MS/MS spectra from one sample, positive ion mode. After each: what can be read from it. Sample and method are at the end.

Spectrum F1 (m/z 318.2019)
60.045/49 (C2H6NO+) | 70.066/28 | 72.081/220 (C4H10N+) | 84.081/58 (C5H10N+) | 86.096/137 (C5H12N+) | 87.055/107 (C3H7N2O+) | 114.091/88 (C6H12NO+) | 132.102/62 (C6H14NO2+) | 159.113/1000 (C7H15N2O2+) | 173.129/158 (C8H17N2O2+) | 187.108/281 (C8H15N2O3+) | 188.072/20 | 301.117/23
Which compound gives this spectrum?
C14H28N3O5+; most likely C14H27N3O5 as [M+H]+. No structure assigned. RT = 1.8 min.
Chance of each structure for C14H27N3O5 [M+H]+: Ser-Val-Leu, CC(C)CC(NC(=O)C(NC(=O)C(N)CO)C(C)C)C(=O)O 15%; Ser-Val-Ile, CCC(C)C(NC(=O)C(NC(=O)C(N)CO)C(C)C)C(=O)O 12%; none of these 73%

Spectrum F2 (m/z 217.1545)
70.065/39 | 72.081/44 (C4H10N+) | 84.081/129 (C5H10N+) | 86.097/834 (C5H12N+) | 111.044/30 | 118.065/27 | 144.081/163 | 145.076/252 | 146.118/1000 (C7H16NO2+ loss of C3H5NO) | 155.071/25 | 157.134/233 (C8H17N2O+ loss of C2H4O2) | 170.118/44 (C9H16NO2+ loss of CH5NO) | 171.120/24 | 172.042/35 | 173.081/37 | 176.105/27 | 176.972/25 | 193.947/108 | 194.944/727 | 199.028/36 | 212.955/76 | 217.154/25 (C10H21N2O3+ (precursor))
Identity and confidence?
C10H21N2O3+; most likely C10H20N2O3 as [M+H]+. No structure assigned. RT = 1.8 min

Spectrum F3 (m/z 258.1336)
55.055/65 (C4H7+) | 70.065/134 (C4H8N+) | 83.049/48 (C5H7O+) | 84.081/128 (C5H10N+) | 86.097/216 (C5H12N+) | 98.060/70 (C5H8NO+) | 100.112/1000 (C6H14N+) | 101.060/149 (C5H9O2+) | 116.071/209 (C5H10NO2+) | 138.091/72 (C8H12NO+) | 140.070/167 (C7H10NO2+) | 158.081/62 (C7H12NO3+) | 159.091/67 | 197.105/46 | 198.112/237 (C10H16NO3+ loss of C2H4O2) | 216.123/135 (C10H18NO4+ loss of C2H2O) | 217.039/155 | 230.070/75 | 234.952/73 | 235.049/53 | 240.123/581 (C12H18NO4+ loss of H2O) | 258.133/789 (C12H20NO5+ (precursor))
Identity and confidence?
Ion formula probably C12H20NO5+. RT = 1.8 min

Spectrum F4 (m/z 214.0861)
70.065/30 | 83.086/32 | 84.081/31 | 84.960/33 | 86.096/36 | 88.076/178 | 126.091/27 | 149.940/24 | 154.065/396 (C11H8N+ loss of C2H4O2) | 154.122/106 | 155.070/29 | 168.081/1000 (C12H10N+ loss of CH2O2) | 168.102/35 | 169.076/82 | 169.088/30 | 170.096/25 | 172.076/87 (C11H10NO+ loss of C2H2O) | 187.123/22 | 196.075/81 (C13H10NO+ loss of H2O) | 196.095/26 | 214.087/271 (C13H12NO2+ (precursor))
Which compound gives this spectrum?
The ion is C13H12NO2+. RT = 1.8 min

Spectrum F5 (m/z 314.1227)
70.065/184 (C4H8N+) | 84.081/379 (C5H10N+) | 86.096/176 (C5H12N+) | 101.060/203 (C5H9O2+) | 103.039/103 (C4H7O3+) | 140.068/85 | 149.060/670 (C9H9O2+) | 150.092/73 (C9H12NO+) | 158.096/206 (C11H12N+) | 180.103/109 (C10H14NO2+) | 190.086/79 (C11H12NO2+) | 193.097/97 | 208.097/691 (C11H14NO3+) | 216.103/71 (C13H14NO2+ loss of CH6O5) | 218.081/498 (C12H12NO3+ loss of C2H8O4) | 224.092/199 (C11H14NO4+ loss of C3H6O3) | 232.097/103 (C13H14NO3+ loss of CH6O4) | 236.092/1000 (C12H14NO4+ loss of C2H6O3) | 250.106/351 (C13H16NO4+ loss of CH2O2 + H2O) | 260.092/747 (C14H14NO4+ loss of 3 H2O) | 278.102/724 (C14H16NO5+ loss of 2 H2O) | 314.121/79 (C14H20NO7+ (precursor))
Which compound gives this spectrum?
C14H20NO7+; most likely C14H19NO7 as [M+H]+. No structure assigned. RT = 1.8 min

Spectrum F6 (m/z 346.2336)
70.065/165 (C4H8N+) | 72.081/53 (C4H10N+) | 84.081/54 (C5H10N+) | 86.097/1000 (C5H12N+) | 104.053/28 | 116.071/24 | 144.065/22 | 157.134/71 (C8H17N2O+) | 162.076/80 (C6H12NO4+) | 186.123/59 (C8H16N3O2+) | 199.180/409 (C11H23N2O+) | 215.139/271 (C10H19N2O3+) | 227.176/183 (C12H23N2O2+) | 247.108/21 | 328.225/45
Identity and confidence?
C16H32N3O5+; most likely C16H31N3O5 as [M+H]+. No structure assigned. RT = 1.8 min

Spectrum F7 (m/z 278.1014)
57.070/101 (C4H9+) | 60.056/112 | 70.065/442 (C4H8N+) | 72.081/151 (C4H10N+) | 80.948/102 | 84.081/370 (C5H10N+) | 86.097/387 | 129.102/134 | 130.086/92 (C6H12NO2+) | 149.023/778 (C8H5O3+) | 160.040/117 (C9H6NO2+) | 213.922/388 | 218.081/100 (C12H12NO3+ loss of C2H4O2) | 219.057/135 | 219.076/96 | 229.155/94 | 236.943/87 | 254.911/119 | 260.092/1000 (C14H14NO4+ loss of H2O) | 260.140/107 | 262.081/151 | 278.100/325 (C14H16NO5+ (precursor))
What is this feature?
Ion formula probably C14H16NO5+. RT = 1.8 min

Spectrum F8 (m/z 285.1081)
70.066/80 (C4H8N+) | 84.081/301 (C5H10N+) | 86.097/62 (C5H12N+) | 116.071/102 (C5H10NO2+) | 130.087/114 (C6H12NO2+) | 134.096/1000 (C9H12N+) | 135.100/29 | 143.118/41 | 178.086/62 (C10H12NO2+) | 197.128/325 (C10H17N2O2+ loss of C2O4) | 239.103/52 (C11H15N2O4+ loss of CH2O2)
Identity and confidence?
Best formula C12H16N2O6 as [M+H]+; not identified further. RT = 1.9 min

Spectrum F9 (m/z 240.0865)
55.055/69 (C4H7+) | 80.008/34 | 84.081/81 (C5H10N+) | 84.982/30 | 86.096/49 | 89.060/340 (C4H9O2+) | 124.076/39 | 133.086/189 | 140.034/208 (C6H6NO3+) | 152.070/38 | 163.087/44 | 180.065/55 (C9H10NO3+ loss of C2H4O2) | 181.098/46 | 192.102/43 | 193.947/47 | 194.081/1000 (C10H12NO3+ loss of CH2O2) | 194.944/177 | 195.123/239 | 217.959/148 | 222.076/896 (C11H12NO4+ loss of H2O) | 223.108/230 | 240.086/82 (C11H14NO5+ (precursor))
What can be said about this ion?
The ion is C11H14NO5+. RT = 1.9 min

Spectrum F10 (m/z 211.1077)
55.055/33 | 68.050/32 | 72.081/21 | 83.049/23 | 84.081/20 | 101.060/62 (C5H9O2+) | 106.065/43 (C7H8N+) | 122.097/36 | 150.092/1000 (C9H12NO+ loss of CH3NO2) | 151.095/34 | 168.102/264 (C9H14NO2+ loss of HNCO) | 176.071/249 (C10H10NO2+ loss of H2O + NH3) | 193.097/110 (C10H13N2O2+ loss of H2O) | 194.081/141 (C10H12NO3+ loss of NH3) | 211.108/125 (C10H15N2O3+ (precursor))
Which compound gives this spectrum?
The ion is C10H15N2O3+. Possibly formed in the source. RT = 1.9 min

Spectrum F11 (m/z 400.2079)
57.070/147 (C4H9+) | 70.065/421 (C4H8N+) | 71.086/227 (C5H11+) | 72.081/119 (C4H10N+) | 84.081/420 (C5H10N+) | 85.101/116 (C6H13+) | 86.097/305 (C5H12N+) | 95.061/87 (C5H7N2+) | 101.059/235 (C5H9O2+) | 110.071/367 (C5H8N3+) | 111.044/342 (C6H7O2+) | 111.881/89 | 116.071/281 (C5H10NO2+) | 129.055/265 (C6H9O3+) | 147.066/117 (C6H11O4+) | 194.117/92 (C11H16NO2+) | 222.112/253 (C12H16NO3+) | 279.096/83 | 282.133/328 (C14H20NO5+) | 288.202/98 | 354.203/360 (C17H28N3O5+ loss of CH2O2) | 400.207/1000 (C18H30N3O7+ (precursor))
Annotation?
Ion formula probably C18H30N3O7+. Another ion of the same compound would help confirm this. RT = 1.9 min

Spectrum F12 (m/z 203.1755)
56.050/25 | 69.070/28 | 84.081/24 | 84.960/47 | 86.096/45 (C5H12N+) | 97.028/45 (C5H5O2+) | 97.065/154 (C6H9O+) | 124.076/127 | 125.079/29 | 138.986/24 | 139.982/274 | 157.076/83 | 158.118/1000 (C8H16NO2+ loss of C2H7N) | 159.121/28 | 161.097/26 | 162.007/28 | 162.998/39 | 167.070/47 | 168.074/29 | 168.138/39 | 184.097/189 | 186.149/38
Best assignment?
The ion is C10H23N2O2+. RT = 2.0 min

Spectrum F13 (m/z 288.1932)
55.055/36 | 70.065/39 | 72.081/301 (C4H10N+) | 84.081/76 (C5H10N+) | 86.097/899 (C5H12N+) | 90.977/71 | 100.076/39 | 101.060/67 (C5H9O2+) | 112.076/110 (C6H10NO+) | 118.086/156 (C5H12NO2+) | 129.102/540 (C6H13N2O+) | 130.065/63 (C9H8N+) | 132.102/67 (C6H14NO2+) | 140.071/98 (C7H10NO2+) | 143.118/1000 (C7H15N2O+) | 144.121/39 | 157.097/80 (C7H13N2O2+) | 170.118/39 | 171.113/272 (C8H15N2O2+) | 188.071/38 | 206.153/56 | 252.159/48
Annotation?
C13H26N3O4+; most likely C13H25N3O4 as [M+H]+. No structure assigned. RT = 2.0 min.
Chance of each structure for C13H25N3O4 [M+H]+: Gly-Ile-Val, CCC(C)C(NC(=O)CN)C(=O)NC(C(=O)O)C(C)C 23%; Gly-Leu-Val, CC(C)CC(NC(=O)CN)C(=O)NC(C(=O)O)C(C)C 7%; none of these 70%

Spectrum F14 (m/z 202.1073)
68.997/70 (C3HO2+) | 69.070/29 | 70.065/83 (C4H8N+) | 72.081/27 | 84.081/30 | 86.097/266 (C5H12N+) | 97.065/143 (C6H9O+) | 110.060/108 (C6H8NO+ loss of C3H8O3) | 111.080/25 | 122.096/76 (C8H12N+ loss of CH4O4) | 124.076/716 (C7H10NO+ loss of C2H6O3) | 138.091/194 (C8H12NO+ loss of CH2O2 + H2O) | 139.075/129 (C8H11O2+ loss of CH5NO2) | 156.102/141 (C8H14NO2+ loss of CH2O2) | 157.076/73 | 157.086/66 (C8H13O3+ loss of CH3NO) | 157.107/56 | 158.118/111 (C8H16NO2+ loss of CO2) | 162.007/64 | 166.086/229 (C9H12NO2+ loss of 2 H2O) | 167.071/464 (C9H11O3+ loss of H2O + NH3) | 184.097/1000 (C9H14NO3+ loss of H2O)
Which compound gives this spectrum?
The ion is C9H16NO4+. RT = 2.0 min

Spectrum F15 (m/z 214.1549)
60.056/33 | 69.070/159 (C5H9+) | 70.065/55 (C4H8N+) | 72.081/35 | 81.034/22 | 84.081/60 (C5H10N+) | 84.960/26 | 86.060/104 (C4H8NO+) | 87.044/158 (C4H7O2+) | 88.076/138 (C4H10NO+) | 103.039/26 | 104.071/84 (C4H10NO2+) | 105.070/71 (C8H9+) | 128.082/85 (C5H10N3O+ loss of C5H10O) | 141.001/26 | 146.092/1000 (C5H12N3O2+ loss of C5H8) | 154.123/98 (C9H16NO+ loss of CH4N2O) | 156.102/57 (C8H14NO2+ loss of C2H6N2) | 168.102/28 | 169.076/72 | 196.097/35 | 214.155/741 (C10H20N3O2+ (precursor))
Which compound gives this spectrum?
C10H20N3O2+; most likely C10H19N3O2 as [M+H]+. No structure assigned. RT = 2.0 min.
Chance of each structure for C10H19N3O2 [M+H]+: N-(3-carboxypropyl)-N-(3-methyl-2-butenyl) guanidine, CC(C)=CCN(CCCC(=O)O)C(=N)N 19%; CC(C)=CCNC(N)=NCCCC(=O)O 9%; CC(C)=CCOC(=O)CCCN=C(N)N (in silico) 8%; none of these 64%

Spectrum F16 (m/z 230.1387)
55.055/50 (C4H7+) | 56.050/50 (C3H6N+) | 57.034/50 (C3H5O+) | 70.065/71 (C4H8N+) | 72.081/279 (C4H10N+) | 84.081/204 (C5H10N+) | 86.097/79 (C5H12N+) | 100.076/279 (C5H10NO+) | 101.060/151 (C5H9O2+) | 112.050/63 | 112.076/76 (C6H10NO+) | 113.060/222 (C6H9O2+) | 129.102/122 | 130.086/143 (C6H12NO2+) | 150.090/134 | 156.102/1000 (C8H14NO2+ loss of C3H6O2) | 158.096/137 (C11H12N+ loss of H8O4) | 170.118/64 (C9H16NO2+ loss of C2H4O2) | 174.113/895 (C8H16NO3+ loss of C3H4O) | 194.117/268 (C11H16NO2+ loss of 2 H2O) | 212.128/59 (C11H18NO3+ loss of H2O) | 230.139/352 (C11H20NO4+ (precursor))
Annotation?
C11H20NO4+; most likely C11H19NO4 as [M+H]+. No structure assigned. RT = 2.0 min

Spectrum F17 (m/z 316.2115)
62.060/59 (C2H8NO+) | 70.065/22 | 81.070/49 (C6H9+) | 84.081/50 (C5H10N+) | 86.097/37 | 102.091/1000 (C5H12NO+) | 103.095/23 | 115.039/35 | 116.070/22 | 123.042/25 | 123.117/218 (C9H15+) | 128.107/31 | 149.060/25 | 217.096/21 | 316.212/490 (C16H30NO5+ (precursor))
Annotation?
C16H30NO5+; most likely C16H29NO5 as [M+H]+. No structure assigned. RT = 2.0 min.
Chance of each structure for C16H29NO5 [M+H]+: COC(=O)CCC(=O)OCCN1C(C)(C)CC(O)CC1(C)C 11%; CC1(C)CC(OC(=O)CCCC(=O)O)CC(C)(C)N1CCO (in silico) 3%; COC(=O)CCC(=O)OC1CC(C)(C)N(CCO)C(C)(C)C1 (in silico) 3%; none of these 83%

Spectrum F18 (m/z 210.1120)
59.050/56 (C3H7O+) | 70.065/76 (C4H8N+) | 82.065/80 (C5H8N+) | 85.065/30 (C5H9O+) | 94.065/54 (C6H8N+) | 100.076/132 (C5H10NO+) | 101.059/46 (C5H9O2+) | 110.060/30 (C6H8NO+) | 111.044/29 (C6H7O2+ loss of C5H9NO) | 120.081/50 (C8H10N+ loss of C3H6O3) | 140.107/102 (C8H14NO+ loss of C3H2O2) | 141.086/100 | 146.096/83 (C10H12N+ loss of CH2O2 + H2O) | 148.112/52 (C10H14N+ loss of CH2O3) | 149.096/31 (C10H13O+ loss of CH3NO2) | 164.107/183 (C10H14NO+ loss of CH2O2) | 165.102/37 | 168.102/119 (C9H14NO2+ loss of C2H2O) | 182.118/137 (C10H16NO2+ loss of CO) | 186.965/51 | 192.102/290 (C11H14NO2+ loss of H2O) | 210.112/1000 (C11H16NO3+ (precursor))
Which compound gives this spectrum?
The ion is C11H16NO3+. RT = 2.1 min

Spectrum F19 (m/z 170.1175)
55.055/100 (C4H7+) | 67.054/70 (C5H7+) | 69.070/155 (C5H9+) | 72.045/197 (C3H6NO+ loss of C6H10O) | 83.086/107 (C6H11+ loss of C3H5NO2) | 85.065/688 (C5H9O+ loss of C4H7NO) | 88.953/176 | 89.071/288 | 93.070/94 (C7H9+ loss of C2H7NO2) | 95.086/494 (C7H11+ loss of C2H5NO2) | 96.045/82 (C5H6NO+ loss of C4H10O) | 96.081/76 (C6H10N+ loss of C3H6O2) | 97.065/220 (C6H9O+ loss of C3H7NO) | 110.060/1000 (C6H8NO+ loss of C3H8O) | 110.096/330 (C7H12N+ loss of C2H4O2) | 113.096/105 (C7H13O+ loss of C2H3NO) | 123.080/69 (C8H11O+ loss of CH5NO) | 127.112/118 (C8H15O+ loss of HNCO) | 138.091/938 (C8H12NO+ loss of CH4O) | 140.107/563 (C8H14NO+ loss of CH2O) | 148.018/103 | 170.118/970 (C9H16NO2+ (precursor))
What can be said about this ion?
The ion is C9H16NO2+. RT = 2.1 min

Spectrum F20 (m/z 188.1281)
55.055/21 | 69.070/57 (C5H9+) | 82.065/38 | 83.086/54 (C6H11+) | 93.070/21 | 95.085/75 (C7H11+ loss of C2H7NO3) | 96.044/62 (C5H6NO+ loss of C4H12O2) | 96.081/56 (C6H10N+ loss of C3H8O3) | 97.065/41 (C6H9O+ loss of C3H9NO2) | 110.060/196 (C6H8NO+ loss of C3H10O2) | 110.096/473 (C7H12N+ loss of C2H6O3) | 111.100/22 | 138.091/1000 (C8H12NO+ loss of CH6O2) | 139.095/45 | 140.107/149 (C8H14NO+ loss of CH4O2) | 156.102/533 (C8H14NO2+ loss of CH4O) | 157.106/23 | 170.118/592 (C9H16NO2+ loss of H2O) | 171.121/33
What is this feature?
The ion is C9H18NO3+. RT = 2.1 min

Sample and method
Species: Homo sapiens
MS platform: Q Exactive
Method: C18 RP UHPLC positive, Q Exactive
Material: stool
Treatment: stored dry (no buffer)
Data set: Neurogerm Core buffer-stored samples.
MassIVE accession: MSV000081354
